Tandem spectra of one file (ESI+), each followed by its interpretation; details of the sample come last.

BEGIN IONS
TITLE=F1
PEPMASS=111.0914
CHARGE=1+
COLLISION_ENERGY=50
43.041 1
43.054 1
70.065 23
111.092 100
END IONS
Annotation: Ion formula C6H11N2+; adduct and structure open. Confidence 0.99. Eluted at 2 s.
Fragment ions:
  111.092 C6H11N2+ precursor
  70.065 C4H8N+
  43.054 C3H7+

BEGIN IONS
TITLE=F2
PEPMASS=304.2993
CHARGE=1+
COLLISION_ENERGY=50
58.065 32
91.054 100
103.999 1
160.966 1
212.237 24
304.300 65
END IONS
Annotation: Ion formula C21H38N+; adduct and structure open. Class: Benzene and substituted derivatives. Confidence 1.00. Eluted at 7 s.
Fragment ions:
  304.300 C21H38N+ precursor
  212.237 C14H30N+
  91.054 C7H7+
  58.065 C3H8N+

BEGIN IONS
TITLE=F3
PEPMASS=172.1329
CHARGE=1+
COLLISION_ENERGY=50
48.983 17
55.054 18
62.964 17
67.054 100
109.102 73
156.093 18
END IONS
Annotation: Ion formula C9H18NO2+; adduct and structure open. Confidence 1.00. Eluted at 7 s.
Fragment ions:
  109.102 C8H13+
  67.054 C5H7+
  55.054 C4H7+

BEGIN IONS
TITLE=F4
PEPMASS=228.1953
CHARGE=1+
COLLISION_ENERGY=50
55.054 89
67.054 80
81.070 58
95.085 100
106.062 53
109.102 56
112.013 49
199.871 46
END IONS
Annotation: Ion formula C13H26NO2+; adduct and structure open. Confidence 1.00. Eluted at 12 s.
Fragment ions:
  109.102 C8H13+
  95.085 C7H11+
  81.070 C6H9+
  67.054 C5H7+
  55.054 C4H7+

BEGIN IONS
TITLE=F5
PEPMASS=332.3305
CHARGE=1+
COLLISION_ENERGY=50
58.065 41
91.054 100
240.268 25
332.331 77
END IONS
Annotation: [M]+ of C23H42N: Benzyl-dimethyl-tetradecylammonium, CCCCCCCCCCCCCC[N+](C)(C)Cc1ccccc1, or an isomer much like it. Class: Benzene and substituted derivatives. Confidence 0.97. Eluted at 16 s.
Fragment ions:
  332.331 C23H42N+ precursor
  240.268 C16H34N+
  91.054 C7H7+
  58.065 C3H8N+
Structure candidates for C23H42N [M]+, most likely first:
  Benzyl-dimethyl-tetradecylammonium, CCCCCCCCCCCCCC[N+](C)(C)Cc1ccccc1 97%
  other 3%

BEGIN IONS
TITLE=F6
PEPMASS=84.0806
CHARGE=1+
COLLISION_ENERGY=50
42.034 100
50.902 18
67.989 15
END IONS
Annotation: Ion formula C5H10N+; adduct and structure open. May be an in-source fragment. Confidence 1.00. Eluted at 23 s.
Fragment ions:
  42.034 C2H4N+

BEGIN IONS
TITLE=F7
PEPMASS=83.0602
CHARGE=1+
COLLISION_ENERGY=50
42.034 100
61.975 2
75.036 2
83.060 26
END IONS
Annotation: Ion formula C4H7N2+; adduct and structure open. Confidence 0.99. Eluted at 26 s.
Fragment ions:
  83.060 C4H7N2+ precursor
  42.034 C2H4N+

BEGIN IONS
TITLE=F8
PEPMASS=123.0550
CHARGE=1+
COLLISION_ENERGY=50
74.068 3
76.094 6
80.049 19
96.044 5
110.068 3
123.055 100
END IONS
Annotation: Ion C6H7N2O+, likely [M+H]+ of C6H6N2O; structure open. Confidence 0.98. Eluted at 31 s.
Fragment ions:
  123.055 C6H7N2O+ precursor
  96.044 C5H6NO+
  80.049 C5H6N+
Structure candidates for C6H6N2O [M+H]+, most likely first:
  Nicotinamide, NC(=O)c1cccnc1 30%
  Isonicotinamide, NC(=O)c1ccncc1 30%
  other 40%

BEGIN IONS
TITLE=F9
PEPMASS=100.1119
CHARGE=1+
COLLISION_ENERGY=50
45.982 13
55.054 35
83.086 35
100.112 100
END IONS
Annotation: Ion formula C6H14N+; adduct and structure open. Confidence 1.00. Eluted at 34 s.
Fragment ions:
  100.112 C6H14N+ precursor
  83.086 C6H11+
  55.054 C4H7+

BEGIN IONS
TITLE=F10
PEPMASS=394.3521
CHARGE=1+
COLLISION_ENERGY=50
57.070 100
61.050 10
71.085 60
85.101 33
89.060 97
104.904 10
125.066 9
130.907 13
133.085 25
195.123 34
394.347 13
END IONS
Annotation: Ion C21H48NO5+, likely [M+NH4]+ of C21H44O5; structure open. Class: Organooxygen compounds. Confidence 0.96. Eluted at 44 s.
Fragment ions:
  195.123 C8H19O5+
  85.101 C6H13+
  71.085 C5H11+
  57.070 C4H9+
Structure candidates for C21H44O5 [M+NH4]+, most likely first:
  2-[2-[2-(2-tridecoxyethoxy)ethoxy]ethoxy]ethanol, CCCCCCCCCCCCCOCCOCCOCCOCCO 48%
  other 52%

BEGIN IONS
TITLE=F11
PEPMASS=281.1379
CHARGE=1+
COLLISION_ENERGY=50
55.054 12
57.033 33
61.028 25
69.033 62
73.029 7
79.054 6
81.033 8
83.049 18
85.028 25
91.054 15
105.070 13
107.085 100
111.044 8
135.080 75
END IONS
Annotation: Ion formula C15H21O5+; adduct and structure open. Confidence 1.00. Eluted at 47 s.
Fragment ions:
  135.080 C9H11O+
  111.044 C6H7O2+
  107.085 C8H11+
  105.070 C8H9+
  91.054 C7H7+
  85.028 C4H5O2+
  83.049 C5H7O+
  81.033 C5H5O+
  79.054 C6H7+
  73.029 C3H5O2+
  69.033 C4H5O+
  61.028 C2H5O2+
  57.033 C3H5O+
  55.054 C4H7+
Structure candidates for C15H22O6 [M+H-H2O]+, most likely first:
  Cc1ccc(C2OC(CO)C(O)C(C(O)CO)O2)cc1C 27%
  Cc1ccc(C2OCC(O)C(C(O)C(O)CO)O2)cc1C 9%
  Cc1ccc(C2OCC(O)C(C(O)C(O)CO)O2)c(C)c1 7%
  other 57%

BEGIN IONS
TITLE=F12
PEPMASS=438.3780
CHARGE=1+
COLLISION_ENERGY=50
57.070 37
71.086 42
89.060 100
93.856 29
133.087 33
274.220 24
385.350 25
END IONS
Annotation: Ion C23H52NO6+, likely [M+NH4]+ of C23H48O6; structure open. Class: Organooxygen compounds. Confidence 0.92. Eluted at 47 s.
Fragment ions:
  71.086 C5H11+
  57.070 C4H9+
Structure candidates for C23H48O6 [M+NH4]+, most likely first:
  2-[2-[2-[2-(2-tridecoxyethoxy)ethoxy]ethoxy]ethoxy]ethanol, CCCCCCCCCCCCCOCCOCCOCCOCCOCCO 28%
  other 72%

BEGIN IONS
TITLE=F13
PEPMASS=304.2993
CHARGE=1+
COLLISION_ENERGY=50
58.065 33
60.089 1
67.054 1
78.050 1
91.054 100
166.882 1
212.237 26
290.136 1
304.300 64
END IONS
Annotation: Ion formula C21H38N+; adduct and structure open. Class: Benzene and substituted derivatives. Confidence 1.00. Eluted at 48 s.
Fragment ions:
  304.300 C21H38N+ precursor
  212.237 C14H30N+
  91.054 C7H7+
  58.065 C3H8N+

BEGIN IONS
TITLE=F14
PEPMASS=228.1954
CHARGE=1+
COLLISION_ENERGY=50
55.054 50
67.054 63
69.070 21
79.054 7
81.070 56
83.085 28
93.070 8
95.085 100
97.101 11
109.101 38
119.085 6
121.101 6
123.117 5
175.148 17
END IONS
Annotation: Ion formula C13H26NO2+; adduct and structure open. Confidence 1.00. Eluted at 48 s.
Fragment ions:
  175.148 C13H19+
  123.117 C9H15+
  121.101 C9H13+
  119.085 C9H11+
  109.101 C8H13+
  97.101 C7H13+
  95.085 C7H11+
  93.070 C7H9+
  83.085 C6H11+
  81.070 C6H9+
  79.054 C6H7+
  69.070 C5H9+
  67.054 C5H7+
  55.054 C4H7+

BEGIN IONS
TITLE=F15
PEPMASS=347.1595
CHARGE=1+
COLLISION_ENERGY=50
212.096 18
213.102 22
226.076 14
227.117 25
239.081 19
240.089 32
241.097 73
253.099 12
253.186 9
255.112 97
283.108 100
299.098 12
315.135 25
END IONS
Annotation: Ion C18H23N2O5+, likely [M+H]+ of C18H22N2O5; structure open. Confidence 0.93. Eluted at 48 s.
Fragment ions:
  283.108 C16H15N2O3+
  255.112 C15H15N2O2+
  241.097 C14H13N2O2+
  240.089 C14H12N2O2+•
  227.117 C14H15N2O+
  213.102 C13H13N2O+

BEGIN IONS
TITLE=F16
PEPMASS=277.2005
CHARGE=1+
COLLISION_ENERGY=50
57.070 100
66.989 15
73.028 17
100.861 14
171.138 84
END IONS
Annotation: Ion C14H29O5+, likely [M+H]+ of C14H28O5; structure open. Class: Fatty Acyls. Confidence 0.99. Eluted at 48 s.
Fragment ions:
  171.138 C10H19O2+
  73.028 C3H5O2+
  57.070 C4H9+
Structure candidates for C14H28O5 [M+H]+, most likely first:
  2-[2-(2-hydroxyethoxy)ethoxy]ethyl 2-propylpentanoate, CCCC(CCC)C(=O)OCCOCCOCCO 21%
  2-[2-(2-hydroxyethoxy)ethoxy]ethyl 2-ethylhexanoate, CCCCC(CC)C(=O)OCCOCCOCCO 12%
  other 67%

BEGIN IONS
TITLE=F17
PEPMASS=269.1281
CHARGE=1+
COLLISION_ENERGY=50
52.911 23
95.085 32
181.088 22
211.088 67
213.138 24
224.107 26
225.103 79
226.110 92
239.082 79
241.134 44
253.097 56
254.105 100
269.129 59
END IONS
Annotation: Ion C16H17N2O2+, likely [M+H]+ of C16H16N2O2; structure open. Confidence 0.92. Eluted at 48 s.
Fragment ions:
  269.129 C16H17N2O2+ precursor
  254.105 C15H14N2O2+•
  253.097 C15H13N2O2+
  241.134 C15H17N2O+
  239.082 C14H11N2O2+
  226.110 C14H14N2O+•
  225.103 C14H13N2O+
  224.107 C15H14NO+
  213.138 C14H17N2+
  181.088 C13H11N+•
  95.085 C7H11+
Structure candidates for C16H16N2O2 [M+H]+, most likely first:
  C=C1C=C(C)c2cc3c(C)cc(O)nc3c(O)c2N1C 24%
  CC1=C(C)CC2=C(C1)C(=O)c1nc(C)c(C)nc1C2=O 9%
  CC1(C)C(=O)Nc2cc3c4c([nH]c3cc21)C(=O)CCC4 (in silico) 3%
  other 64%

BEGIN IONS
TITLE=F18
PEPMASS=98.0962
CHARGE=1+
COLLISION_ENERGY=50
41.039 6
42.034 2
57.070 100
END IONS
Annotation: Ion formula C6H12N+; adduct and structure open. Confidence 0.99. Eluted at 49 s.
Fragment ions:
  57.070 C4H9+
  41.039 C3H5+

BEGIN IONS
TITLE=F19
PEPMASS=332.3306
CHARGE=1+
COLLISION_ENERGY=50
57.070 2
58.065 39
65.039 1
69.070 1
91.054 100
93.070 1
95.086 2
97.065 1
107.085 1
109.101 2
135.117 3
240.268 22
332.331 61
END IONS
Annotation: Ion formula C23H42N+; adduct and structure open. Class: Benzene and substituted derivatives. Confidence 1.00. Eluted at 50 s.
Fragment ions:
  332.331 C23H42N+ precursor
  240.268 C16H34N+
  91.054 C7H7+
  58.065 C3H8N+

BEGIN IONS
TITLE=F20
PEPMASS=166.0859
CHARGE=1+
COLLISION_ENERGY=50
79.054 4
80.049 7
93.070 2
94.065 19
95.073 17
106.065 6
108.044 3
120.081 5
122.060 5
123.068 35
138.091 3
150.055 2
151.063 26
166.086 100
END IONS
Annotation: Ion formula C9H12NO2+; adduct and structure open. Confidence 0.99. Eluted at 50 s.
Fragment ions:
  166.086 C9H12NO2+ precursor
  151.063 C8H9NO2+•
  150.055 C8H8NO2+
  138.091 C8H12NO+
  123.068 C7H9NO+•
  122.060 C7H8NO+
  120.081 C8H10N+
  108.044 C6H6NO+
  106.065 C7H8N+
  94.065 C6H8N+
  93.070 C7H9+
  80.049 C5H6N+
  79.054 C6H7+

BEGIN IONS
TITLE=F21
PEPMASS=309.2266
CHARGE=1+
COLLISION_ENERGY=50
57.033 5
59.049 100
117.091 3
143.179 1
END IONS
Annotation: Ion C15H33O6+, likely [M+H]+ of C15H32O6; structure open. Class: Organooxygen compounds. Confidence 1.00. Eluted at 50 s.
Fragment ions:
  59.049 C3H7O+
  57.033 C3H5O+
Structure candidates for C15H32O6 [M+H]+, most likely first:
  PPG (5), CC(O)COC(C)COC(C)COC(C)COC(C)CO 28%
  CC(O)COCC(C)OC(C)COCC(C)OC(C)CO 8%
  CC(O)COC(C)COCC(C)OCC(C)OCC(C)O 4%
  OCCCOCCCOCCCOCCCOCCCO 3%
  other 57%

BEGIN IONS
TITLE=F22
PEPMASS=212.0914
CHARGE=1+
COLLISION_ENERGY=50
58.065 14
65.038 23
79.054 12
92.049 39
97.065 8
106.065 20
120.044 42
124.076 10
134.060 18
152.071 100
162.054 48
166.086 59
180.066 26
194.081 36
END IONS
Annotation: Ion formula C10H14NO4+; adduct and structure open. Confidence 1.00. Eluted at 51 s.
Fragment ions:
  194.081 C10H12NO3+
  180.066 C9H10NO3+
  166.086 C9H12NO2+
  162.054 C9H8NO2+
  152.071 C8H10NO2+
  134.060 C8H8NO+
  124.076 C7H10NO+
  120.044 C7H6NO+
  106.065 C7H8N+
  97.065 C6H9O+
  92.049 C6H6N+
  79.054 C6H7+
  65.038 C5H5+
  58.065 C3H8N+

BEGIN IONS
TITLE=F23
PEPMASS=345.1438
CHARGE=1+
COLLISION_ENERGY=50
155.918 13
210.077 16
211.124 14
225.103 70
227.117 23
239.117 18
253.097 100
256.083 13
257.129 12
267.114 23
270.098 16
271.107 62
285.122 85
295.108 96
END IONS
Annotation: Ion C18H21N2O5+, likely [M+H]+ of C18H20N2O5; structure open. Confidence 0.97. Eluted at 51 s.
Fragment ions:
  295.108 C17H15N2O3+
  271.107 C15H15N2O3+
  257.129 C15H17N2O2+
  256.083 C14H12N2O3+•
  253.097 C15H13N2O2+
  227.117 C14H15N2O+
  225.103 C14H13N2O+
  211.124 C14H15N2+

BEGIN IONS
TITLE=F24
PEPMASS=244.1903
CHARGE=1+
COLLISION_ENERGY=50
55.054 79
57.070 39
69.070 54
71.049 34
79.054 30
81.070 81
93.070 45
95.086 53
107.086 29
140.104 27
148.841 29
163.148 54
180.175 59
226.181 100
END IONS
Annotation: Ion C13H26NO3+, likely [M+H]+ of C13H25NO3; structure open. Class: Fatty Acyls. Confidence 0.93. Eluted at 51 s.
Fragment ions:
  226.181 C13H24NO2+
  180.175 C12H22N+
  163.148 C12H19+
  107.086 C8H11+
  95.086 C7H11+
  93.070 C7H9+
  81.070 C6H9+
  79.054 C6H7+
  71.049 C4H7O+
  69.070 C5H9+
  57.070 C4H9+
  55.054 C4H7+

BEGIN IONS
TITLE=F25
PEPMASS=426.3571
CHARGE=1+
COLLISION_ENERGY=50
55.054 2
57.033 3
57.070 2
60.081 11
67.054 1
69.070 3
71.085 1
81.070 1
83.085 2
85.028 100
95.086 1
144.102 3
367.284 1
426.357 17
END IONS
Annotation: Ion formula C25H48NO4+; adduct and structure open. Class: Fatty Acyls. Confidence 1.00. Eluted at 52 s.
Fragment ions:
  426.357 C25H48NO4+ precursor
  85.028 C4H5O2+
  60.081 C3H10N+

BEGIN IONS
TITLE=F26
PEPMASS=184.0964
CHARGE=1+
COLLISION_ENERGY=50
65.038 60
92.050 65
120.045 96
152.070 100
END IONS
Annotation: Ion formula C9H14NO3+; adduct and structure open. May be an in-source fragment. Confidence 1.00. Eluted at 52 s.
Fragment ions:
  152.070 C8H10NO2+
  120.045 C7H6NO+
  92.050 C6H6N+
  65.038 C5H5+

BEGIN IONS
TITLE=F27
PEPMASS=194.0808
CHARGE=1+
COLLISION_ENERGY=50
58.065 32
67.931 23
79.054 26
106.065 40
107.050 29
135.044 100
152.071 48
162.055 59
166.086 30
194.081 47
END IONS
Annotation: Ion C10H12NO3+, likely [M+H]+ of C10H11NO3; structure open. Class: Carboxylic acids and derivatives. Confidence 0.96. Eluted at 52 s.
Fragment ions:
  194.081 C10H12NO3+ precursor
  166.086 C9H12NO2+
  162.055 C9H8NO2+
  152.071 C8H10NO2+
  135.044 C8H7O2+
  107.050 C7H7O+
  106.065 C7H8N+
  79.054 C6H7+
  58.065 C3H8N+
Structure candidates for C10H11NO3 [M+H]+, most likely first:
  N-acetyl-alpha-phenylglycine, CC(=O)NC(C(=O)O)c1ccccc1 50%
  other 50%

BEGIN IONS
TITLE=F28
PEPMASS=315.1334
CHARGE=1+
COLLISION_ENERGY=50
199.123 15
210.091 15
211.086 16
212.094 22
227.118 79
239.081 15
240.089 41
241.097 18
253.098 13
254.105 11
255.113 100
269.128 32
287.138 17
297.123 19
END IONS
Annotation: Ion formula C17H19N2O4+; adduct and structure open. Confidence 1.00. Eluted at 53 s.
Fragment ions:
  297.123 C17H17N2O3+
  287.138 C16H19N2O3+
  269.128 C16H17N2O2+
  255.113 C15H15N2O2+
  254.105 C15H14N2O2+•
  253.098 C15H13N2O2+
  241.097 C14H13N2O2+
  240.089 C14H12N2O2+•
  239.081 C14H11N2O2+
  227.118 C14H15N2O+
  212.094 C13H12N2O+•
  211.086 C13H11N2O+
  210.091 C14H12NO+
  199.123 C13H15N2+

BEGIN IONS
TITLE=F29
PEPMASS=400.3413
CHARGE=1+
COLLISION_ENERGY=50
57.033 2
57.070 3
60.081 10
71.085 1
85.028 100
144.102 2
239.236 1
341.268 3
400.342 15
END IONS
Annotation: Ion formula C23H46NO4+; adduct and structure open. Class: Fatty Acyls. Confidence 1.00. Eluted at 53 s.
Fragment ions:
  400.342 C23H46NO4+ precursor
  85.028 C4H5O2+
  60.081 C3H10N+

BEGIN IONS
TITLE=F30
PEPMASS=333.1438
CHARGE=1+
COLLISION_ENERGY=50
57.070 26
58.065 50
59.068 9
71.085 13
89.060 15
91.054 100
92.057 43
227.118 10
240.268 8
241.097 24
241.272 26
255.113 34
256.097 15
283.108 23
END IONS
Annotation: Ion formula C17H21N2O5+; adduct and structure open. This ion alone may not settle the call. Confidence 0.95. Eluted at 53 s.
Fragment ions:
  283.108 C16H15N2O3+
  256.097 C15H14NO3+
  255.113 C15H15N2O2+
  241.097 C14H13N2O2+
  227.118 C14H15N2O+
  91.054 C7H7+
  71.085 C5H11+
  58.065 C3H8N+
  57.070 C4H9+

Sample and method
Mass spectrometer: Thermo Orbitrap Exploris 240
Run type: pooled QC
Sample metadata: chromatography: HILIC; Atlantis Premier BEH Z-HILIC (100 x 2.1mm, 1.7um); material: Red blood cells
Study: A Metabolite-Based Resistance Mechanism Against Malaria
